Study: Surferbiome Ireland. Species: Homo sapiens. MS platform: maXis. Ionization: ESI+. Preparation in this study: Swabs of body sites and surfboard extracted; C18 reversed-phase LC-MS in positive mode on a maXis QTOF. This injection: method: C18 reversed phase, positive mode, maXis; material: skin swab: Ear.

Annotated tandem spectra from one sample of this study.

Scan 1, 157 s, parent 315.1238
(105.0331 17%) [C7H5O+]
(107.0507 6%)
(140.1050 4%)
(149.0593 100%) [C9H9O2+]
(150.0625 19%)
(150.0883 4%)
(151.0411 4%)
(151.0617 5%)
(152.0674 4%)
(173.1014 3%)
(195.1381 5%)
(207.1045 4%)
(264.1632 4%)
(278.1367 6%)
(313.1111 4%)
(313.1608 4%)
(313.1859 4%)
(315.1228 6%) [C18H19O5+ (precursor)]
Interpretation: C18H19O5+; most likely C18H18O5 as [M+H]+. No structure assigned. Estimated probability 0.94.
Possible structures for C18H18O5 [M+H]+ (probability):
Diethylene glycol dibenzoate, O=C(OCCOCCOC(=O)c1ccccc1)c1ccccc1, p=21%
other, p=79%

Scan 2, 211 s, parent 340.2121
(91.0519 24%)
(105.0333 23%) [C7H5O+]
(125.0983 26%)
(132.1009 28%) [C6H14NO2+]
(135.0789 29%)
(145.0999 24%)
(163.0757 58%) [C10H11O2+]
(200.1327 41%)
(201.1635 34%) [C15H21+]
(209.1514 22%)
(228.1241 28%) [C11H18NO4+]
(247.1707 100%) [C16H23O2+ (loss of C2H7NO3)]
(265.1799 52%) [C16H25O3+ (loss of C2H5NO2)]
(266.1766 36%) [C15H24NO3+ (loss of C3H6O2)]
(267.1971 56%) [C16H27O3+ (loss of C2H3NO2)]
(322.2014 93%) [C18H28NO4+ (loss of H2O)]
(324.2180 54%)
(340.2143 62%) [C18H30NO5+ (precursor)]
Interpretation: The ion is C18H30NO5+. Estimated probability 1.00.

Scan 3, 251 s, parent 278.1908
(91.0517 3%)
(92.0558 3%)
(105.0695 10%) [C8H9+]
(117.0694 12%) [C9H9+]
(155.0836 4%)
(178.0768 3%) [C14H10+•]
(191.0865 10%) [C15H11+ (loss of C5H13N)]
(192.0895 6%)
(203.0853 4%)
(204.0943 3%) [C16H12+•]
(205.1022 3%) [C16H13+ (loss of C4H11N)]
(207.1210 4%)
(218.1084 10%) [C17H14+•]
(233.1333 23%) [C18H17+ (loss of C2H7N)]
(234.1357 6%)
(259.2081 3%)
(263.1433 3%)
(278.1903 100%) [C20H24N+ (precursor)]
Interpretation: The ion is C20H24N+. Likely class: Dibenzocycloheptenes. Estimated probability 1.00.

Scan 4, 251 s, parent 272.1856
(95.0836 17%)
(96.0885 6%)
(99.0456 7%)
(101.0574 5%)
(109.0996 9%)
(118.0852 17%)
(119.0818 6%)
(141.0654 7%)
(155.1060 100%) [C9H15O2+]
(156.1091 9%)
(163.0789 6%)
(193.1144 5%)
(195.0807 6%)
(197.0876 7%)
(208.1815 6%)
(209.0774 6%)
(252.1772 6%)
(272.1880 13%) [C14H26NO4+ (precursor)]
Interpretation: The ion is C14H26NO4+. Estimated probability 0.93.

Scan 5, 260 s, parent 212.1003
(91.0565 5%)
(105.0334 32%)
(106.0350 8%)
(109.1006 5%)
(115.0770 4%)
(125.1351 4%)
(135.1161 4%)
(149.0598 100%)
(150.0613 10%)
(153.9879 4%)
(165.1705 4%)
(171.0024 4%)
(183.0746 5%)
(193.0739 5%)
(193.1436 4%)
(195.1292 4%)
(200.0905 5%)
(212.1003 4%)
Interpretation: No annotation.

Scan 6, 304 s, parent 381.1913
(105.0328 48%) [C7H5O+]
(106.0357 8%)
(126.0998 4%)
(127.0256 3%)
(149.0600 72%) [C9H9O2+]
(150.0628 8%)
(155.1073 5%) [C9H15O2+]
(172.9549 3%)
(176.1510 3%)
(189.1133 4%)
(197.1161 4%) [C11H17O3+]
(211.0921 5%)
(215.1277 100%) [C11H19O4+]
(216.1302 12%)
(259.1536 9%) [C13H23O5+]
(260.1579 3%)
(350.6897 3%)
(365.2353 3%)
Interpretation: C20H29O7+; most likely C20H28O7 as [M+H]+. No structure assigned. Likely class: Benzene and substituted derivatives. Estimated probability 0.93.
Possible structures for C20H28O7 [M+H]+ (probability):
O=C(O)CCCCCCCC(=O)OCCOCCOC(=O)c1ccccc1 (in silico), p=20%
other, p=80%

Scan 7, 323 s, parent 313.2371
(105.0360 11%)
(107.0841 11%)
(127.1102 17%)
(145.1001 12%)
(149.0600 100%) [C9H9O2+]
(173.1156 12%)
(179.1434 15%) [C12H19O+]
(213.1496 9%) [C12H21O3+]
(231.2065 10%)
(249.2181 11%)
(259.2091 9%)
(277.2169 25%) [C18H29O2+ (loss of 2 H2O)]
(278.2240 9%)
(279.2299 9%)
(293.2111 14%)
(294.2115 13%)
(295.2279 80%) [C18H31O3+ (loss of H2O)]
(296.2304 18%)
Interpretation: The ion is C18H33O4+. Estimated probability 0.93.

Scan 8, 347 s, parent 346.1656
(95.0525 3%)
(105.0338 11%) [C7H5O+]
(106.0378 3%)
(119.0496 22%) [C8H7O+]
(149.0601 52%) [C9H9O2+]
(150.0635 13%)
(157.0843 3%)
(163.0755 100%) [C10H11O2+]
(163.1028 11%)
(164.0776 23%)
(165.0920 5%) [C10H13O2+]
(165.1323 4%)
(329.1384 4%)
Interpretation: C19H24NO5+; most likely C19H20O5 as [M+NH4]+. No structure assigned. Likely class: Benzene and substituted derivatives. Estimated probability 0.94.
Possible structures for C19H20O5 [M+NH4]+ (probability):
2-(2-benzoyloxyethoxy)ethyl 4-methylbenzoate, Cc1ccc(C(=O)OCCOCCOC(=O)c2ccccc2)cc1, p=40%
other, p=60%

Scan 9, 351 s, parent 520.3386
(104.1063 36%) [C5H14NO+]
(105.0329 8%) [C7H5O+]
(124.9968 8%)
(143.1062 9%) [C8H15O2+]
(149.0594 28%) [C9H9O2+]
(150.0669 5%)
(184.0728 78%) [C5H15NO4P+]
(184.1116 8%) [C13H14N+]
(185.0746 9%)
(193.0853 6%) [C11H13O3+]
(252.1520 4%)
(337.2778 4%)
(482.3426 5%)
(486.3280 5%)
(488.7354 5%)
(502.3261 7%) [C26H49NO6P+ (loss of H2O)]
(503.3375 4%)
(520.3405 100%) [C26H51NO7P+ (precursor)]
Interpretation: Level 3: LPC 18:2 | C26H50NO7P | [M+H]+.

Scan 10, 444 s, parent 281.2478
(81.0694 26%) [C6H9+]
(83.0853 30%) [C6H11+]
(95.0843 43%)
(97.1015 62%) [C7H13+]
(109.0997 27%)
(111.1183 79%)
(123.1165 38%) [C9H15+]
(139.1487 35%) [C10H19+]
(147.1162 30%) [C11H15+]
(151.1104 29%)
(161.1314 27%)
(165.1274 30%) [C11H17O+]
(197.1533 26%) [C12H21O2+ (loss of C6H12)]
(211.1691 26%) [C13H23O2+ (loss of C5H10)]
(245.2269 90%) [C18H29+ (loss of 2 H2O)]
(263.2374 100%) [C18H31O+ (loss of H2O)]
(264.2422 30%)
(281.2464 35%) [C18H33O2+ (precursor)]
Interpretation: The ion is C18H33O2+. Likely class: Fatty Acyls. Estimated probability 1.00.
